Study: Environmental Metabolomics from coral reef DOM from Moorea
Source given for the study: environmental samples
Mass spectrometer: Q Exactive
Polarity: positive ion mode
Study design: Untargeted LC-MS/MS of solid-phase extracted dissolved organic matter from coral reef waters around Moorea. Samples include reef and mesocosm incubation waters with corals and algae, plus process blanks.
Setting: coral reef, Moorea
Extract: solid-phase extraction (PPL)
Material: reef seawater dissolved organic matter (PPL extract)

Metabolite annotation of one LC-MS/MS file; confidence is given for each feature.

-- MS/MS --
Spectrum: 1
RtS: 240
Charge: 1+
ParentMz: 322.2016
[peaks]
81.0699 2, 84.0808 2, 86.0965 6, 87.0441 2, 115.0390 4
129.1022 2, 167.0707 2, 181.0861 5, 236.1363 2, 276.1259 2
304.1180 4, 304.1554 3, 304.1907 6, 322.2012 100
The ion is C18H28NO4+. (p = 0.98).
Fragment ions: 322.2012 C18H28NO4+ (precursor); 304.1907 C18H26NO3+ (loss of H2O); 181.0861 C10H13O3+; 167.0707 C9H11O3+; 115.0390 C5H7O3+; 87.0441 C4H7O2+; 86.0965 C5H12N+; 84.0808 C5H10N+; 81.0699 C6H9+

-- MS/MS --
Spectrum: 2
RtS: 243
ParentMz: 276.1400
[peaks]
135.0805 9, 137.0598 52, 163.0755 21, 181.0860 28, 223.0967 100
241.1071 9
No confident match or formula.

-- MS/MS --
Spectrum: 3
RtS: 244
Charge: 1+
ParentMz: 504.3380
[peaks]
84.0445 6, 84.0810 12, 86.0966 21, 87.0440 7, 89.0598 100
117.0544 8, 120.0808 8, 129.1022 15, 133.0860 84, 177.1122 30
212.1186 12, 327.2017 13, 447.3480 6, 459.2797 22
The ion is C22H50NO11+. (p = 0.97).
Fragment ions: 459.2797 C20H43O11+ (loss of C2H7N); 327.2017 C14H31O8+; 177.1122 C8H17O4+; 133.0860 C6H13O3+; 117.0544 C5H9O3+; 89.0598 C4H9O2+; 87.0440 C4H7O2+

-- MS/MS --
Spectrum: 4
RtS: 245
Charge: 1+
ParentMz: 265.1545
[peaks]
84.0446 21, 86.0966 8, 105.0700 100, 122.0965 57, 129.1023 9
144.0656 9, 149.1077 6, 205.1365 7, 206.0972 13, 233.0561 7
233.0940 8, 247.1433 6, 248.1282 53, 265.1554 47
The ion is C14H21N2O3+. (p = 1.00).
Fragment ions: 265.1554 C14H21N2O3+ (precursor); 248.1282 C14H18NO3+ (loss of NH3); 247.1433 C14H19N2O2+ (loss of H2O); 149.1077 C9H13N2+; 144.0656 C6H10NO3+; 129.1023 C6H13N2O+; 122.0965 C8H12N+; 105.0700 C8H9+; 86.0966 C5H12N+; 84.0446 C4H6NO+

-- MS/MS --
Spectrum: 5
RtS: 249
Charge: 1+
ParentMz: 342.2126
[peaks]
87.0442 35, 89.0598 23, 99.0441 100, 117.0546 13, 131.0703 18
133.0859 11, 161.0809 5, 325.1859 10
C14H32NO8+; most likely C14H28O8 as [M+NH4]+. No structure assigned. (p = 0.99).
Fragment ions: 325.1859 C14H29O8+ (loss of NH3); 161.0809 C7H13O4+; 133.0859 C6H13O3+; 131.0703 C6H11O3+; 117.0546 C5H9O3+; 99.0441 C5H7O2+; 89.0598 C4H9O2+; 87.0442 C4H7O2+
Candidates for C14H28O8 [M+NH4]+, with the chance of each: 0.23 COC(=O)CCOCCOCCOCCOCCOCCO; 0.77 other

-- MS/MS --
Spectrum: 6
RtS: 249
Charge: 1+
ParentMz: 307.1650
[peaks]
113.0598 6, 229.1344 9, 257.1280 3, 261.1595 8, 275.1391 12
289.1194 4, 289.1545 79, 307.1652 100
C16H23N2O4+; most likely C16H22N2O4 as [M+H]+. No structure assigned. (p = 0.89).
Fragment ions: 307.1652 C16H23N2O4+ (precursor); 289.1545 C16H21N2O3+ (loss of H2O); 275.1391 C15H19N2O3+ (loss of CH4O); 261.1595 C15H21N2O2+ (loss of CH2O2); 257.1280 C15H17N2O2+ (loss of CH6O2); 229.1344 C14H17N2O+ (loss of C2H6O3); 113.0598 C6H9O2+

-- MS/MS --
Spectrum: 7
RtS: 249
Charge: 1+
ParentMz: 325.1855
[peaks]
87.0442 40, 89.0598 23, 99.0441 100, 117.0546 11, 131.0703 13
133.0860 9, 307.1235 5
C14H29O8+; most likely C14H28O8 as [M+H]+. No structure assigned. (p = 0.98).
Fragment ions: 133.0860 C6H13O3+; 131.0703 C6H11O3+; 117.0546 C5H9O3+; 99.0441 C5H7O2+; 89.0598 C4H9O2+; 87.0442 C4H7O2+
Candidates for C14H28O8 [M+H]+, with the chance of each: 0.14 COC(=O)CCOCCOCCOCCOCCOCCO; 0.86 other

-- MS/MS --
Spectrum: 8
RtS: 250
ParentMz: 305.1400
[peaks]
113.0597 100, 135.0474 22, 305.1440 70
Unknown.

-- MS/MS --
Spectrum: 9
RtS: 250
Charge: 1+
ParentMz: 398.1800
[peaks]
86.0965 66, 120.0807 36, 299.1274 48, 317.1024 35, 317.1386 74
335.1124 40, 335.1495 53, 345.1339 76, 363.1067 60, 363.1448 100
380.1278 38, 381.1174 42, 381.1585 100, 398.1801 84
The ion is C19H28NO8+. (p = 1.00).
Fragment ions: 398.1801 C19H28NO8+ (precursor); 363.1448 C19H23O7+ (loss of H2O + NH3); 345.1339 C19H21O6+ (loss of 2 H2O + NH3); 335.1495 C18H23O6+ (loss of CH5NO2); 335.1124 C17H19O7+ (loss of C2H9NO); 317.1386 C18H21O5+ (loss of CH7NO3); 317.1024 C17H17O6+ (loss of C2H11NO2); 299.1274 C18H19O4+ (loss of CH9NO4)

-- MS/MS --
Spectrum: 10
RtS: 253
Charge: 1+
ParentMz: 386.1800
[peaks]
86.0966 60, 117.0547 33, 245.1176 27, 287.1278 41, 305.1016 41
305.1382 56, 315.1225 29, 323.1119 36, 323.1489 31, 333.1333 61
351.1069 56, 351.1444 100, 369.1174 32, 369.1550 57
The ion is C18H28NO8+. (p = 1.00).
Fragment ions: 369.1550 C18H25O8+ (loss of NH3); 351.1444 C18H23O7+ (loss of H2O + NH3); 333.1333 C18H21O6+ (loss of 2 H2O + NH3); 323.1489 C17H23O6+ (loss of CH5NO2); 323.1119 C16H19O7+ (loss of C2H9NO); 315.1225 C18H19O5+ (loss of H9NO3); 305.1382 C17H21O5+ (loss of CH7NO3); 305.1016 C16H17O6+ (loss of C2H11NO2); 287.1278 C17H19O4+ (loss of CH9NO4); 245.1176 C15H17O3+; 117.0547 C5H9O3+

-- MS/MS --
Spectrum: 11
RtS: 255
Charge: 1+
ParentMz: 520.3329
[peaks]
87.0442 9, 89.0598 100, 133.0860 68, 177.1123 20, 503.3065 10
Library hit: undecaethylene glycol; C22H46O12; [M+NH4]+; C(COCCO)OCCOCCOCCOCCOCCOCCOCCOCCOCCO. Belongs to Organic oxygen compounds / Organooxygen compounds.
Fragment ions: 503.3065 C22H47O12+ (loss of NH3); 177.1123 C8H17O4+; 133.0860 C6H13O3+; 89.0598 C4H9O2+; 87.0442 C4H7O2+

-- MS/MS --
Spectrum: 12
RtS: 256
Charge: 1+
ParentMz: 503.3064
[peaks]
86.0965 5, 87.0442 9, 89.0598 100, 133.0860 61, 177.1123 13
[M+H]+ of undecaethylene glycol (C22H46O12); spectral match. OCCOCCOCCOCCOCCOCCOCCOCCOCCOCCOCCO. (Organic oxygen compounds > Organooxygen compounds).
Fragment ions: 177.1123 C8H17O4+; 133.0860 C6H13O3+; 89.0598 C4H9O2+; 87.0442 C4H7O2+
